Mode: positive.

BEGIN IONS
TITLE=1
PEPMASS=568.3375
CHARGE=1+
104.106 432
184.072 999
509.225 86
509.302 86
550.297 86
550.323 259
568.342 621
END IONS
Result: [M+H]+ of LPC 22:6, C30H50NO7P (rule-based lipid annotation). The chain is known only by its carbons and double bonds. RT = 2.2 min.
Fragment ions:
- m/z 104.106 C5H14NO+
- m/z 184.072 C5H15NO4P+
- m/z 509.302 C28H46O6P+
- m/z 550.323 C30H49NO6P+
- m/z 568.342 C30H51NO7P+ precursor

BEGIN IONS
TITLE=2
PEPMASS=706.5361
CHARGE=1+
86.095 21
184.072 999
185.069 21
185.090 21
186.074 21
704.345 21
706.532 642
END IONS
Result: [M+H]+ of PC 30:0, C38H76NO8P (rule-based lipid annotation). RT = 2.1 min.
Fragment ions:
- m/z 184.072 C5H15NO4P+
- m/z 706.532 C38H77NO8P+ precursor

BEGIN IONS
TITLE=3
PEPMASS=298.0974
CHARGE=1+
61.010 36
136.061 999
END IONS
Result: C11H15N5O3S, seen as [M+H]+; assigned to 5'-methylthioadenosine, CSCC1OC(n2cnc3c(N)ncnc32)C(O)C1O. Class: 5'-deoxyribonucleosides. Estimated probability 0.96. RT = 1.6 min.
Structure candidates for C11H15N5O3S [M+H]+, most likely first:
- 5'-methylthioadenosine, CSCC1OC(n2cnc3c(N)ncnc32)C(O)C1O: 0.96
- something else: 0.04
Fragment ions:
- m/z 136.061 C5H6N5+ protonated adenine

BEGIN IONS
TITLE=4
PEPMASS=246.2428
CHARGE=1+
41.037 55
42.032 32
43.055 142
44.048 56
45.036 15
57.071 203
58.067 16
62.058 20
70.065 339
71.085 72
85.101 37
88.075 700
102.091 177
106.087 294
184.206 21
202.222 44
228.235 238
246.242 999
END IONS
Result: Ion formula C14H32NO2+; adduct and structure open. Estimated probability 1.00. RT = 1.4 min.
Fragment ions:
- m/z 41.037 C3H5+
- m/z 43.055 C3H7+
- m/z 57.071 C4H9+
- m/z 71.085 C5H11+
- m/z 85.101 C6H13+
- m/z 246.242 C14H32NO2+ precursor

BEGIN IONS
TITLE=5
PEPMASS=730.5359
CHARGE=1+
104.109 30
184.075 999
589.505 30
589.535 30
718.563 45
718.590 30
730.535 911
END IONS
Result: Fragments are those of a phosphatidylcholine. Mass fits PC 32:2, C40H76NO8P, as [M+H]+. Sum composition; the individual chains are not resolved. RT = 2.1 min

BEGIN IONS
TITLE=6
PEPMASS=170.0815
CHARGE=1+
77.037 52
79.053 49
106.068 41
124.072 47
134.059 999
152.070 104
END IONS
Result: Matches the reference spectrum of pyridoxine. Formula C8H11NO3, ion [M+H]+, structure C(O)c1cnc(C)c(O)c1CO. Isomers are not excluded. RT = 1.7 min.
Fragment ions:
- m/z 79.053 C6H7+
- m/z 134.059 C8H8NO+
- m/z 152.070 C8H10NO2+

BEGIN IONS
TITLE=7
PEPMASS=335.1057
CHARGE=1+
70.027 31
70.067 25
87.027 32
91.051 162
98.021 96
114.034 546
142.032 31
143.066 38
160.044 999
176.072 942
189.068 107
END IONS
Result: Neutral formula C16H18N2O4S ([M+H]+); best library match Penicillin G, SMILES CC1(C)SC2C(N=C(O)Cc3ccccc3)C(=O)N2C1C(=O)O. A positional isomer or stereoisomer could give the same spectrum. RT = 2.2 min.
Fragment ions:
- m/z 87.027 C4H7S+
- m/z 91.051 C2H7N2O2+
- m/z 142.032 C6H8NOS+
- m/z 160.044 C6H10NO2S+
- m/z 176.072 C10H10NO2+

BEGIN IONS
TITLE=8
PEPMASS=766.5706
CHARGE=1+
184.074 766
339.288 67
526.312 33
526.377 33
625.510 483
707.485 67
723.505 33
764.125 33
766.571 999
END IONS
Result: Lipid: PC O-36:5 (C44H80NO7P, [M+H]+). Sum composition; the individual chains are not resolved. RT = 1.8 min.
Fragment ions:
- m/z 339.288 C21H39O3+
- m/z 766.571 C44H81NO7P+ precursor

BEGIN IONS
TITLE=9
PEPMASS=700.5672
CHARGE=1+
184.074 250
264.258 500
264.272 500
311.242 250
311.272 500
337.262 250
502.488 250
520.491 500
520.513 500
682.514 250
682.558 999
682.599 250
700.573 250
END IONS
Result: Lipid: HexCer 18:1;O2/16:0 (C40H77NO8, [M+H]+). Double-bond positions are not determined. RT = 1.4 min.
Fragment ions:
- m/z 311.272 C23H35+
- m/z 520.491 C37H62N+
- m/z 520.513 C34H66NO2+
- m/z 682.558 C40H76NO7+
- m/z 700.573 C40H78NO8+ precursor

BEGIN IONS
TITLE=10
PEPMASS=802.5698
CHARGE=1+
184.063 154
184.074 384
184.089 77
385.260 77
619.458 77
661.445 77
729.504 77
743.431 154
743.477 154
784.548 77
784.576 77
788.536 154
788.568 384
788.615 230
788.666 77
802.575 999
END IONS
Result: Precursor ion composition C47H81NO7P+; no structure assigned. RT = 2.3 min

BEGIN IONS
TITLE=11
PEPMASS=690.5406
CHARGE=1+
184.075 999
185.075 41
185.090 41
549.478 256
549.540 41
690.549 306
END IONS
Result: [M+H]+ of PC O-30:1, C38H76NO7P (rule-based lipid annotation). RT = 2.1 min

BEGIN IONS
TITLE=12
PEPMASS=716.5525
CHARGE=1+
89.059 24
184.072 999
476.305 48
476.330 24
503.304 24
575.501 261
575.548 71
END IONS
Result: C40H79NO7P+; most likely C40H78NO7P as [M+H]+. No structure assigned. Class: Glycerophospholipids. Estimated probability 0.96. RT = 2.0 min.
Fragment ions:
- m/z 184.072 C5H15NO4P+
- m/z 575.548 C35H76O3P+

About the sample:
Organism: Homo sapiens
MS platform: ABI Sciex 6600 TripleTOF
Genotype: circLARP2 knockout
Strain: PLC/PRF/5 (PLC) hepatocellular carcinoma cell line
Material: Cultured cells
This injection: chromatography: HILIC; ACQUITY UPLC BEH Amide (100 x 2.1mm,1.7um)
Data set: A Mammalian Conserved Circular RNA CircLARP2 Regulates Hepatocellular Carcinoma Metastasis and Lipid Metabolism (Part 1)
